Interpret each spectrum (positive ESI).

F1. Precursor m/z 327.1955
[327.194, 999] precursor
[225.127, 294] C16H17O+
[309.184, 283]
[195.102, 262] C11H15O3+
[141.091, 242] C8H13O2+
[95.050, 239] C6H7O+
[187.075, 220] C12H11O2+
[183.117, 203] C14H15+
[107.086, 203] C8H11+
[83.050, 190] C5H7O+
ID: Ion formula C21H27O3+; adduct and structure open. (p = 0.97). Elutes at 8.6 min.
Structure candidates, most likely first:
  CC(=O)C1CCC2C3C=CC4=CC(=O)CCC4(C)C3CC(=O)C12C as [M+H]+ (7%)
  21-hydroxypregn-4-ene-3,11,20-trione, CC12CCC(=O)C=C1CCC1C2C(=O)CC2(C)C(C(=O)CO)CCC12 as [M+H-H2O]+ (3%)
  other (90%)

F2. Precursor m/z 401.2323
[149.096, 999]
[153.091, 772] C9H13O2+
[95.050, 605] C6H7O+
[123.117, 458] C9H15+
[121.101, 442]
[107.086, 438] C8H11+
[135.080, 416]
[131.086, 404] C10H11+
[93.070, 401] C7H9+
[205.122, 348] C13H17O2+
ID: Likely formula C24H32O5 ([M+H]+, ion C24H33O5+). (p = 0.95). Elutes at 8.6 min.

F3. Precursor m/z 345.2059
[345.206, 999] precursor
[327.195, 443] C21H27O3+ (loss of H2O)
[167.107, 255] C10H15O2+
[119.086, 228] C9H11+
[83.050, 227] C5H7O+
[107.086, 206] C8H11+
[173.132, 203] C13H17+
[135.080, 198]
[121.101, 196]
[309.148, 192]
ID: Ion formula C21H29O4+; adduct and structure open. (p = 1.00). Elutes at 8.6 min.

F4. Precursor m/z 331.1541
[135.080, 999]
[163.075, 574] C10H11O2+
[243.138, 476] C16H19O2+ (loss of C3H4O3)
[155.070, 410] C8H11O3+
[271.169, 378]
[149.096, 372]
[107.086, 327] C8H11+
[187.112, 278] C13H15O+
[217.122, 260] C14H17O2+
[129.055, 223] C6H9O3+
ID: Ion formula C19H23O5+; adduct and structure open. (p = 1.00). Elutes at 8.6 min.

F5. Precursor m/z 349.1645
[135.080, 999]
[163.075, 631] C10H11O2+
[205.122, 528] C13H17O2+
[121.065, 508] C8H9O+
[243.138, 482] C16H19O2+
[331.189, 366]
[195.101, 340] C11H15O3+
[129.055, 330] C6H9O3+
[107.086, 286] C8H11+
[271.169, 274] C18H23O2+ (loss of CH2O4)
ID: Ion formula C19H25O6+; adduct and structure open. (p = 1.00). Elutes at 8.6 min.

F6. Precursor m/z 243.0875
[243.087, 999] precursor
[172.087, 168] C10H10N3+ (loss of C2HNO2)
[216.077, 150] C11H10N3O2+ (loss of HCN)
[200.082, 52] C11H10N3O+ (loss of HNCO)
[198.066, 29] C11H8N3O+ (loss of CH3NO)
[190.097, 8]
ID: Putatively lumichrome (C12H10N4O2, [M+H]+): Cc1cc2nc3[nH]c(=O)[nH]c(=O)c3nc2cc1C. Elutes at 8.6 min.

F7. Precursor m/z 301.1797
[301.179, 999] precursor
[149.096, 989]
[153.091, 893] C9H13O2+
[135.080, 494]
[95.050, 409] C6H7O+
[121.101, 391]
[111.081, 382] C7H11O+
[121.065, 368] C8H9O+
[93.070, 359] C7H9+
[107.086, 352] C8H11+
ID: Ion formula C19H25O3+; adduct and structure open. (p = 1.00). Elutes at 8.6 min.

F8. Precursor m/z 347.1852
[163.111, 999] C11H15O+
[202.098, 699] C13H14O2+•
[160.088, 499] C11H12O+•
[167.070, 442] C9H11O3+
[163.075, 386] C10H11O2+
[187.075, 265] C12H11O2+
[224.140, 259] C13H20O3+•
[329.003, 259]
[83.050, 225] C5H7O+
[286.992, 187]
ID: Ion formula C20H27O5+; adduct and structure open. (p = 1.00). Elutes at 8.6 min.

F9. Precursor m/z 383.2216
[383.223, 999] precursor
[95.050, 910] C6H7O+
[135.080, 704]
[149.096, 647]
[187.112, 556] C13H15O+
[109.065, 533] C7H9O+
[83.050, 490] C5H7O+
[189.127, 472] C13H17O+
[123.081, 470]
[365.211, 455] C24H29O3+ (loss of H2O)
ID: Ion formula C24H31O4+; adduct and structure open. (p = 1.00). Elutes at 8.6 min.

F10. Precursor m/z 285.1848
[95.050, 999] C6H7O+
[285.184, 929] precursor
[183.117, 354] C14H15+
[189.127, 271] C13H17O+ (loss of C6H8O)
[149.096, 249]
[175.112, 221] C12H15O+
[119.086, 216] C9H11+
[133.101, 216]
[201.127, 213] C14H17O+ (loss of C5H8O)
[197.132, 212] C15H17+ (loss of C4H8O2)
ID: Ion formula C19H25O2+; adduct and structure open. (p = 1.00). Elutes at 8.6 min.

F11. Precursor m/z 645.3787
[149.096, 999]
[95.050, 932] C6H7O+
[215.143, 739] C15H19O+
[119.086, 651] C9H11+
[133.101, 645]
[135.081, 642]
[137.096, 628] C9H13O+
[83.050, 607] C5H7O+
[145.101, 573]
[189.127, 570] C13H17O+
ID: Tentative composition C40H53O7+. (p = 0.53). Elutes at 8.6 min.

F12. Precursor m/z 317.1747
[261.112, 999] C15H17O4+ (loss of C4H8)
[317.174, 848] precursor
[299.164, 162] C19H23O3+ (loss of H2O)
[229.086, 120] C14H13O3+ (loss of C5H12O)
[83.050, 109] C5H7O+
[159.080, 109] C11H11O+
[173.096, 100] C12H13O+
[135.080, 100]
[121.065, 97] C8H9O+
[133.101, 84]
ID: Ion formula C19H25O4+; adduct and structure open. (p = 0.99). Elutes at 8.7 min.

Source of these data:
Species named by the depositors: Bacillariophyta
Mass spectrometer: Q Exactive
Preparation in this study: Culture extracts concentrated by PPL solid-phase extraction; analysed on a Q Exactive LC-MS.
Extract: PPL solid-phase extraction
Title: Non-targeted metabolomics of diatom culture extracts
Keywords: Diatom, Exometabolome, Environmental Metabolomics
